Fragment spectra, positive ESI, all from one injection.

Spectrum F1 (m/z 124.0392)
80.0497 36 <C5H6N+ (loss of CO2)>
94.0067 18
96.0447 80 <C5H6NO+ (loss of CO)>
104.8586 14
124.0398 100 <precursor>
Identity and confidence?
Ion C6H6NO2+, likely [M+H]+ of C6H5NO2; structure open. Class: Pyridines and derivatives. (p = 0.92). RT 18.7 min. Collision energy 53.
Chance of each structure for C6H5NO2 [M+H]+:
- nicotinic acid, O=C(O)c1cccnc1 48%
- Isonicotinic acid, O=C(O)c1ccncc1 12%
- none of these 40%

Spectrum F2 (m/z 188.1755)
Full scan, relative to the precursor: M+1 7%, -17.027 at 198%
57.9073 23
58.0654 39 <C3H8N+>
72.0810 100 <C4H10N+>
84.0812 56 <C5H10N+>
110.9767 22
114.0922 47 <C6H12NO+ (loss of C3H10N2)>
171.1498 47 <C9H19N2O+ (loss of NH3)>
188.1764 45 <precursor>
Best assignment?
Formula C9H21N3O, ion [M+H]+. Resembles N8-Acetylspermidine (CC(O)=NCCCCNCCCN) but not peak for peak; possibly an isomer. Class: Carboximidic acids and derivatives. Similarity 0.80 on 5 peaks. RT 19.6 min. Collision energy 53.

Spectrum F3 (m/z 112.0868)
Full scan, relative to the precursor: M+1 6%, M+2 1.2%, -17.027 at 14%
68.0498 23 <C4H6N+ (loss of CH4N2)>
82.0528 3
83.0606 10 <C4H7N2+ (loss of CH3N)>
95.0607 100 <C5H7N2+ (loss of NH3)>
112.0873 22 <precursor>
Annotation?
Level 2: Histamine | C5H9N3 | [M+H]+ | C(CN)c1c[nH]cn1. Compound class: Organonitrogen compounds. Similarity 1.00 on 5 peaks. RT 19.8 min. Collision energy 53.

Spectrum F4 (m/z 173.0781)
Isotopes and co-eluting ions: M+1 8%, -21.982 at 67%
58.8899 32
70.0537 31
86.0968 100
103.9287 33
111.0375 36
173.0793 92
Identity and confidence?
Unknown. RT 19.9 min. Collision energy 53.

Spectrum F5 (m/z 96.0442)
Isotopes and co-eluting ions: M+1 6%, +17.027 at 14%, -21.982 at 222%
50.0589 4
55.0378 5
68.0500 8 <C4H6N+ (loss of CO)>
79.0419 23 <C5H5N+•>
96.0447 100 <precursor>
Best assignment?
Composition C5H6NO+; not identified further. May be an in-source fragment. (p = 1.00). RT 20.0 min. Collision energy 53.

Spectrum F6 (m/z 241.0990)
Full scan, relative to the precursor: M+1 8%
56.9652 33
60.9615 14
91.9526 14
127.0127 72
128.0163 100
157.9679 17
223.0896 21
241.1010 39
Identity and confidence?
Unassigned. RT 20.0 min. Collision energy 53.

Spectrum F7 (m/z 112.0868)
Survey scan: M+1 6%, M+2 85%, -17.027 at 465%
68.0498 28 <C4H6N+ (loss of CH4N2)>
69.0450 4 <C3H5N2+ (loss of C2H5N)>
82.0528 5
83.0605 8 <C4H7N2+ (loss of CH3N)>
84.0811 8
95.0245 8
95.0606 100 <C5H7N2+ (loss of NH3)>
96.0448 4
108.0057 4
112.0872 24 <precursor>
Best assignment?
Histamine, NCCc1c[nH]cn1; C5H9N3, [M+H]+. No standard was run. Class: Organonitrogen compounds. (p = 0.94). RT 20.2 min. Collision energy 53.
Chance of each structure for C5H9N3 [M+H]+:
- Histamine, NCCc1c[nH]cn1 94%
- none of these 6%

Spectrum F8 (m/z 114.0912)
55.0547 14 <C4H7+ (loss of C2H5NO)>
57.0061 11
69.0700 14 <C5H9+ (loss of CH3NO)>
79.0546 11 <C6H7+ (loss of H2O + NH3)>
114.0919 100 <precursor>
Best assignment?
Composition C6H12NO+; not identified further. (p = 1.00). RT 20.9 min. Collision energy 53.

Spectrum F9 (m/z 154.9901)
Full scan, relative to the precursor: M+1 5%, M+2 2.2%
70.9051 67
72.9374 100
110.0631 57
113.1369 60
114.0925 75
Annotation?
Unknown. RT 21.0 min. Collision energy 53.

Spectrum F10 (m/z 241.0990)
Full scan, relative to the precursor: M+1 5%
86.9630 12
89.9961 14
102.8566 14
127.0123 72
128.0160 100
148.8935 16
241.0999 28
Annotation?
No annotation. RT 21.2 min. Collision energy 53.

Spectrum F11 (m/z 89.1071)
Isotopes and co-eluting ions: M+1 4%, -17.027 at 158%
58.0656 3
71.0687 6
72.0447 14
72.0811 100 <C4H10N+ (loss of NH3)>
What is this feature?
Putrescine, NCCCCN; C4H12N2, [M+H]+. No standard was run. Class: Organonitrogen compounds. (p = 0.91). RT 21.3 min. Collision energy 53.
Chance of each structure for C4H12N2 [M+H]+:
- Putrescine, NCCCCN 91%
- none of these 9%

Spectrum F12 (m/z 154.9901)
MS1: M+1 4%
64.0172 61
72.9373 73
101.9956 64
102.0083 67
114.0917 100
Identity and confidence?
Unassigned. RT 21.4 min. Collision energy 53.

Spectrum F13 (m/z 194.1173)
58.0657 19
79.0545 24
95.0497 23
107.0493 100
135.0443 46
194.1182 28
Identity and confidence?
No confident match or formula. RT 22.2 min. Collision energy 53.

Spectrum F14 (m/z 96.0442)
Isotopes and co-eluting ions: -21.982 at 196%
68.0498 5 <C4H6N+ (loss of CO)>
77.9148 4
79.0418 24 <C5H5N+•>
83.0498 4
89.0067 4
91.1294 4
96.0447 100 <precursor>
Annotation?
Ion C5H6NO+, likely [M+H]+ of C5H5NO; structure open. (p = 0.95). RT 23.2 min. Collision energy 53.
Chance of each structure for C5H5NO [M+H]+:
- Pyridine-N-oxide, [O-][n+]1ccccc1 46%
- [O-]C1C=CC=[N+]=C1 6%
- none of these 48%

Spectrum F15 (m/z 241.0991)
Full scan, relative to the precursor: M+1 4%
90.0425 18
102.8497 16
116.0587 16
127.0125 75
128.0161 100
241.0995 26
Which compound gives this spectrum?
Not annotated. RT 23.5 min. Collision energy 53.

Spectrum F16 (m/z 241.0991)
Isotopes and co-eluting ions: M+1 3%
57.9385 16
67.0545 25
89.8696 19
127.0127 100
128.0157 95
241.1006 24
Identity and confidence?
No confident match or formula. RT 23.9 min. Collision energy 53.

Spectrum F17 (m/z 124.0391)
71.9003 17
80.0499 65 <C5H6N+ (loss of CO2)>
81.0527 17
96.0448 69 <C5H6NO+ (loss of CO)>
124.0397 100 <precursor>
Identity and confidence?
Ion C6H6NO2+, likely [M+H]+ of C6H5NO2; structure open. Class: Pyridines and derivatives. (p = 0.91). RT 24.1 min. Collision energy 53.
Chance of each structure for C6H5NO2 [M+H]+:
- nicotinic acid, O=C(O)c1cccnc1 48%
- Isonicotinic acid, O=C(O)c1ccncc1 20%
- none of these 32%

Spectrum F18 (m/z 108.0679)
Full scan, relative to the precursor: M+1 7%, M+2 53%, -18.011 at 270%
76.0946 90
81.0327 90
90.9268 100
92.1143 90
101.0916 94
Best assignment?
Unknown. RT 24.2 min. Collision energy 53.

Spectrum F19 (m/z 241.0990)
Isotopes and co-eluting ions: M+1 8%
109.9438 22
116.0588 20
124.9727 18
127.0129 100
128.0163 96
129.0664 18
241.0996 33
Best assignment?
No annotation. RT 24.7 min. Collision energy 53.

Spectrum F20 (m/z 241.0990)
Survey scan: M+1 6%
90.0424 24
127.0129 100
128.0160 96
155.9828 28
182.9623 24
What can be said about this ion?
Unassigned. RT 25.4 min. Collision energy 53.

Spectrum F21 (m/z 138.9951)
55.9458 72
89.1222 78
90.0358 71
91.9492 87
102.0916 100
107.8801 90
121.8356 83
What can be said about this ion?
Not annotated. RT 26.8 min. Collision energy 53.

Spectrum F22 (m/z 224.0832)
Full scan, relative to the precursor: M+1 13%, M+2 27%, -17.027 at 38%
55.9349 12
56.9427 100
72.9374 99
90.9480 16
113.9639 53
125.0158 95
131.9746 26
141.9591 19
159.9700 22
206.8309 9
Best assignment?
No confident match or formula. RT 27.4 min. Collision energy 53.

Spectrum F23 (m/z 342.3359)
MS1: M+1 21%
57.0216 29
57.0704 40 <C4H9+>
63.9097 34
242.2097 36
283.2647 100 <C18H35O2+ (loss of C3H9N)>
342.3394 58 <precursor>
Which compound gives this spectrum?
Composition C21H44NO2+; not identified further. (p = 0.94). RT 28.1 min. Collision energy 53.
Chance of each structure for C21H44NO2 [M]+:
- hexadecanoylcholine, CCCCCCCCCCCCCCCC(=O)OCC[N+](C)(C)C 30%
- none of these 70%

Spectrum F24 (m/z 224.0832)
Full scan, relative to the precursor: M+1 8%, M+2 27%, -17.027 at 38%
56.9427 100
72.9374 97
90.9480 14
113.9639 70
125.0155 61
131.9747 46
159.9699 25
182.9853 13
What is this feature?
Unassigned. RT 28.2 min. Collision energy 53.

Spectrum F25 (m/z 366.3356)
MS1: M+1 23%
55.0548 65 <C4H7+>
67.0545 95 <C5H7+>
263.7709 57
366.3369 100 <precursor>
Best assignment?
Composition C23H44NO2+; not identified further. (p = 0.94). RT 29.0 min. Collision energy 53.
Chance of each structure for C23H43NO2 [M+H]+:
- CCCCCCCCC=CCCCCCCCC1=NC(CC)(CO)CO1 24%
- 5-[(cyclohexylamino)methyl]hexadec-9-enoic acid, CCCCCCC=CCCCC(CCCC(=O)O)CNC1CCCCC1 3%
- none of these 73%

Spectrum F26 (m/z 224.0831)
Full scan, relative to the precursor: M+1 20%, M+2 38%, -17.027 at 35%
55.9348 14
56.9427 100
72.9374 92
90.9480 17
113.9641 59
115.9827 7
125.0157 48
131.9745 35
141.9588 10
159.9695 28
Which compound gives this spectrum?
Unknown. RT 29.0 min. Collision energy 53.

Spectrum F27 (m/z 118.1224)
55.0547 45 <C4H7+ (loss of C2H9NO)>
58.0656 89 <C3H8N+ (loss of C3H8O)>
59.0495 13 <C3H7O+ (loss of C3H9N)>
59.0734 32
64.0183 11
72.0810 100 <C4H10N+ (loss of C2H6O)>
101.9658 15
118.1233 22 <precursor>
Best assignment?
Composition C6H16NO+; not identified further. Class: Organonitrogen compounds. (p = 1.00). RT 29.6 min. Collision energy 53.
Chance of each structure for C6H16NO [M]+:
- 2-methylcholine, CC(O)C[N+](C)(C)C 10%
- none of these 90%

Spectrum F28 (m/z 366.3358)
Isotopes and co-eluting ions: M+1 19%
52.9143 32
55.0546 43 <C4H7+>
67.0546 98 <C5H7+>
96.9507 44
366.3384 100 <precursor>
What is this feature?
Composition C23H44NO2+; not identified further. (p = 0.96). RT 29.8 min. Collision energy 53.

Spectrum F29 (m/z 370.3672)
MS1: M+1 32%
57.0705 42 <C4H9+>
311.2959 54 <C20H39O2+ (loss of C3H9N)>
316.0373 39
370.3686 100 <precursor>
Best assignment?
Composition C23H48NO2+; not identified further. (p = 0.95). RT 30.1 min. Collision energy 53.

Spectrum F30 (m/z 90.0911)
70.0654 18
70.9413 14
72.0810 100 <C4H10N+ (loss of H2O)>
76.9651 17
77.9269 16
90.0919 26 <precursor>
Identity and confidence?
Ion C4H12NO+, likely [M+H]+ of C4H11NO; structure open. (p = 0.92). RT 30.3 min. Collision energy 53.
Chance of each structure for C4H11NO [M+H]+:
- Dimethylethanolamine, CN(C)CCO 41%
- 2-(ethylamino)ethanol, CCNCCO 10%
- propan-2-yloxymethanamine, CC(C)OCN 5%
- none of these 44%

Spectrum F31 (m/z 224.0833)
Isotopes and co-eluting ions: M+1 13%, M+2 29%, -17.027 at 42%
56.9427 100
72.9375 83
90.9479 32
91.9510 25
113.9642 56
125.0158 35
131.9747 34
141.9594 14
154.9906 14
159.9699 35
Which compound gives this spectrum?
No annotation. RT 31.1 min. Collision energy 53.

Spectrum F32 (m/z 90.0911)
51.0497 26
55.9026 29
72.0810 100 <C4H10N+ (loss of H2O)>
90.0917 44 <precursor>
What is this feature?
Ion C4H12NO+, likely [M+H]+ of C4H11NO; structure open. (p = 0.90). RT 31.1 min. Collision energy 53.
Chance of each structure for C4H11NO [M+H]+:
- Dimethylethanolamine, CN(C)CCO 41%
- 2-(ethylamino)ethanol, CCNCCO 12%
- propan-2-yloxymethanamine, CC(C)OCN 5%
- none of these 42%

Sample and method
Sample origin: Rattus norvegicus
MS platform: Thermo Q Exactive Orbitrap
Preparation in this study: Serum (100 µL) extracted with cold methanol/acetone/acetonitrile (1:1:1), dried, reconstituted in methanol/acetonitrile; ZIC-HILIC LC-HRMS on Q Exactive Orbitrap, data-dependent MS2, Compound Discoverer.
Health: chronic social isolation (depression model)
Treatment: fluoxetine
Time: 3 weeks treatment
Dose: 15 mg/kg/day
Material: serum
Title: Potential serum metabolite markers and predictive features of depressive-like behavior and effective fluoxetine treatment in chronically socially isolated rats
